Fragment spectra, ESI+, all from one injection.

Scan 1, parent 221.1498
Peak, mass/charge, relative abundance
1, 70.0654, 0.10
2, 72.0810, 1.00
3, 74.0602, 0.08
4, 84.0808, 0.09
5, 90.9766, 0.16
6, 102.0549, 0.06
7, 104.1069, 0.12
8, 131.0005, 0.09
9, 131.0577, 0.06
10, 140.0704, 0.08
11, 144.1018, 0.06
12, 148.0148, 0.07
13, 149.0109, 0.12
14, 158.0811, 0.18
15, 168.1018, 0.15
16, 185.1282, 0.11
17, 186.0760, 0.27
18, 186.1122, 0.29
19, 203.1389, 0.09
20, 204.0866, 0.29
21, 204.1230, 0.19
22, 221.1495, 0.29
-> C9H21N2O4+; most likely C9H20N2O4 as [M+H]+. No structure assigned. (p = 0.94). RT = 0.3 min.
Possible structures for C9H20N2O4 [M+H]+ (probability): NCCCCNCC(=O)C(O)C(O)CO (in silico): 13%; NCCCCNCC1(O)OCC(O)C1O (in silico): 3%; other: 84%
Peak assignments: 70.0654 = C4H8N+; 72.0810 = C4H10N+; 74.0602 = C3H8NO+; 84.0808 = C5H10N+; 102.0549 = C4H8NO2+; 104.1069 = C5H14NO+; 140.0704 = C7H10NO2+ (C2H11NO2 lost); 144.1018 = C7H14NO2+ (C2H7NO2 lost); 158.0811 = C7H12NO3+ (C2H9NO lost); 168.1018 = C9H14NO2+ (2 H2O + NH3 lost); 185.1282 = C9H17N2O2+ (2 H2O lost); 186.1122 = C9H16NO3+ (H2O + NH3 lost); 203.1389 = C9H19N2O3+ (H2O lost); 204.1230 = C9H18NO4+ (NH3 lost); 221.1495 = precursor

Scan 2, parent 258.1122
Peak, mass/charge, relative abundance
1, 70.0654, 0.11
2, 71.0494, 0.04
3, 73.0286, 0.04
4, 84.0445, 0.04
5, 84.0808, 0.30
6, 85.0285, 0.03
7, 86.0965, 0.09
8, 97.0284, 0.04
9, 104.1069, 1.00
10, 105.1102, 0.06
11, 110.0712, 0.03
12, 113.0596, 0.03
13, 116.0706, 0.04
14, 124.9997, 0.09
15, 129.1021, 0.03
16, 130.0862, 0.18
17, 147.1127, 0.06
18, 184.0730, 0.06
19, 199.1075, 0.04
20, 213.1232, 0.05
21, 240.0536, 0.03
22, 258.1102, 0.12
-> Composition C8H21NO6P+; not identified further. (p = 1.00). RT = 0.3 min.
Peak assignments: 70.0654 = C4H8N+; 71.0494 = C4H7O+; 84.0445 = C4H6NO+; 84.0808 = C5H10N+; 86.0965 = C5H12N+; 104.1069 = C5H14NO+; 124.9997 = C2H6O4P+; 130.0862 = C6H12NO2+; 184.0730 = C5H15NO4P+ (C3H6O2 lost); 258.1102 = precursor

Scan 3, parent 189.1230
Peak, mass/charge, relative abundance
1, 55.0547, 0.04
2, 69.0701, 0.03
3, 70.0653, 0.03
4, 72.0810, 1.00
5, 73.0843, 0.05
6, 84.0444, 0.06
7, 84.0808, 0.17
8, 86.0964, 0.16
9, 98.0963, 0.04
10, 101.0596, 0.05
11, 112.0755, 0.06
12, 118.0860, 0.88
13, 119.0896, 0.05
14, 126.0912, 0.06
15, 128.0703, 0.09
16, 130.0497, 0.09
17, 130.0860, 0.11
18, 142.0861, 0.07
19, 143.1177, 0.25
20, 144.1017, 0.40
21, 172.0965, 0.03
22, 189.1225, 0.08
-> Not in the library, but it fragments like Gly-Val (CC(C)C(NC(=O)CN)C(=O)O) offset by +14.0157 = +CH2. Likely C8H16N2O3, observed as [M+H]+. The link is tentative. RT = 0.4 min.
Peak assignments: 55.0547 = C4H7+; 69.0701 = C5H9+; 70.0653 = C4H8N+; 72.0810 = C4H10N+; 84.0444 = C4H6NO+; 84.0808 = C5H10N+; 86.0964 = C5H12N+; 98.0963 = C6H12N+ (C2H5NO3 lost); 101.0596 = C5H9O2+ (C3H8N2O lost); 112.0755 = C6H10NO+ (C2H7NO2 lost); 118.0860 = C5H12NO2+ (C3H5NO lost); 128.0703 = C6H10NO2+ (C2H7NO lost); 130.0860 = C6H12NO2+ (C2H5NO lost); 142.0861 = C7H12NO2+ (CH5NO lost); 143.1177 = C7H15N2O+ (CH2O2 lost); 144.1017 = C7H14NO2+ (CH3NO lost); 189.1225 = precursor

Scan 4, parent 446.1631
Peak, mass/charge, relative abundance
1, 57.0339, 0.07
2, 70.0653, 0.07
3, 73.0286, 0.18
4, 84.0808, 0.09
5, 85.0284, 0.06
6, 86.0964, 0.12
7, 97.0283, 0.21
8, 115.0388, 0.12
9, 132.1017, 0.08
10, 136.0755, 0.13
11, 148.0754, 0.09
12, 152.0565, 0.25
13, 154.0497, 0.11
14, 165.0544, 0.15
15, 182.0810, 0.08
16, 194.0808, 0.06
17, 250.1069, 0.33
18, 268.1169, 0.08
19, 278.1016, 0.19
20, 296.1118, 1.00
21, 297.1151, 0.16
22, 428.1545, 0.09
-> C19H28NO11+; most likely C19H27NO11 as [M+H]+. No structure assigned. (p = 0.96). RT = 0.4 min.
Peak assignments: 57.0339 = C3H5O+; 70.0653 = C4H8N+; 73.0286 = C3H5O2+; 84.0808 = C5H10N+; 85.0284 = C4H5O2+; 86.0964 = C5H12N+; 97.0283 = C5H5O2+; 115.0388 = C5H7O3+; 132.1017 = C6H14NO2+; 136.0755 = C8H10NO+; 148.0754 = C9H10NO+; 154.0497 = C7H8NO3+; 165.0544 = C9H9O3+; 182.0810 = C9H12NO3+; 194.0808 = C10H12NO3+; 250.1069 = C13H16NO4+; 268.1169 = C13H18NO5+; 278.1016 = C14H16NO5+; 296.1118 = C14H18NO6+; 428.1545 = C19H26NO10+ (H2O lost)

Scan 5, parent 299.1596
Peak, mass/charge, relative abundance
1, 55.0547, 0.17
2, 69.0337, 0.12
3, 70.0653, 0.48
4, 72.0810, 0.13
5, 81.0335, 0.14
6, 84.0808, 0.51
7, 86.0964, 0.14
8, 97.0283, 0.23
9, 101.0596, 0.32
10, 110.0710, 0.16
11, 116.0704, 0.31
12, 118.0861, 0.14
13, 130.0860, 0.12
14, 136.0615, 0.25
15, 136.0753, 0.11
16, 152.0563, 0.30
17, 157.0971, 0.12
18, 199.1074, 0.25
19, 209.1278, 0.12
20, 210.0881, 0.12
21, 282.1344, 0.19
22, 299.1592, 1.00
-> Tentative composition C14H23N2O5+. (p = 0.55). RT = 0.4 min.
Peak assignments: 55.0547 = C4H7+; 69.0337 = C4H5O+; 70.0653 = C4H8N+; 72.0810 = C4H10N+; 81.0335 = C5H5O+; 84.0808 = C5H10N+; 86.0964 = C5H12N+; 97.0283 = C5H5O2+; 101.0596 = C5H9O2+; 116.0704 = C5H10NO2+; 118.0861 = C5H12NO2+; 130.0860 = C6H12NO2+; 136.0615 = C4H10NO4+; 136.0753 = C8H10NO+; 152.0563 = C4H10NO5+; 157.0971 = C7H13N2O2+; 199.1074 = C9H15N2O3+; 209.1278 = C11H17N2O2+ (C3H6O3 lost); 210.0881 = C11H14O4+•; 282.1344 = C14H20NO5+ (NH3 lost); 299.1592 = precursor

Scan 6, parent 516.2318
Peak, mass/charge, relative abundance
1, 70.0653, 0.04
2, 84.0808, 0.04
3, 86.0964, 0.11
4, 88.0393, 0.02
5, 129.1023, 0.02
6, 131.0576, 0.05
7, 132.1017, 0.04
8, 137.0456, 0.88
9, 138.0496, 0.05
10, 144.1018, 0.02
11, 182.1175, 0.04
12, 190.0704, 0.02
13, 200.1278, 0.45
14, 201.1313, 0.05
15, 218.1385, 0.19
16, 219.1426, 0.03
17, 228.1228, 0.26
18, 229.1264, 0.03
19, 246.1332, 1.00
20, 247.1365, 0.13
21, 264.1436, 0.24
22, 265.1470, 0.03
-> Unknown. RT = 0.4 min

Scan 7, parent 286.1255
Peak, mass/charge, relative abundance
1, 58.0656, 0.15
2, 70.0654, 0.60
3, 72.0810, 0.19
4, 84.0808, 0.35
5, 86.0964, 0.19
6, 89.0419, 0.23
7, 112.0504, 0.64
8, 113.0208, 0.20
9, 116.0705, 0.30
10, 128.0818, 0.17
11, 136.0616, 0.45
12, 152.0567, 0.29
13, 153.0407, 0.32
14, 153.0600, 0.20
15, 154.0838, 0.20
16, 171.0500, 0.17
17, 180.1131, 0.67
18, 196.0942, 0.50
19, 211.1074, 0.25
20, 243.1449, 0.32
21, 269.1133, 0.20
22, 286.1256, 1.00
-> Composition C11H21NNaO6+; not identified further. Another ion of the same compound would help confirm this. (p = 0.95). RT = 0.4 min.
Peak assignments: 58.0656 = C3H8N+; 70.0654 = C4H8N+; 72.0810 = C4H10N+; 84.0808 = C5H10N+; 86.0964 = C5H12N+; 113.0208 = C3H6NaO3+; 116.0705 = C5H10NO2+; 153.0407 = C7H7NO3+•; 154.0838 = C6H13NNaO2+; 196.0942 = C8H15NNaO3+ (C3H6O3 lost); 286.1256 = precursor

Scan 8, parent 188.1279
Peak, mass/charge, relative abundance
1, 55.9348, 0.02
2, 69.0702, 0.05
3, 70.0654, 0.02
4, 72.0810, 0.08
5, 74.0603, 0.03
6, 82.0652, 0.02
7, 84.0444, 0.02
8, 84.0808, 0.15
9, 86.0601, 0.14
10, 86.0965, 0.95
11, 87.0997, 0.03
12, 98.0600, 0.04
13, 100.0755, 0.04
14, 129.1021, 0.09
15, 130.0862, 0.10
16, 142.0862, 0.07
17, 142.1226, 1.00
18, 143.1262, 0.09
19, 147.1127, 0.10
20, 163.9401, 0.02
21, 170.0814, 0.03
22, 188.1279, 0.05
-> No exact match. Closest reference: 2-methyl-2-(piperidin-1-yl)propanoic acid, CC(C)(C(=O)O)N1CCCCC1 ([M+H]+ 172.1332), shifted by +15.9949 (+O). Likely C9H17NO3, observed as [M+H]+. The link is tentative. RT = 0.5 min.
Peak assignments: 69.0702 = C5H9+; 70.0654 = C4H8N+; 74.0603 = C3H8NO+; 84.0808 = C5H10N+; 86.0601 = C4H8NO+; 86.0965 = C5H12N+; 100.0755 = C5H10NO+ (C4H8O2 lost); 142.1226 = C8H16NO+ (CH2O2 lost); 188.1279 = precursor

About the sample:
Source: Mus musculus
Mass spectrometer: Q Exactive
Run details: strain: C57BL/6N; method: C18 UHPLC, Q Exactive, positive mode; material: feces
Study: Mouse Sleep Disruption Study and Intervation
Keywords: Sleep Disruption
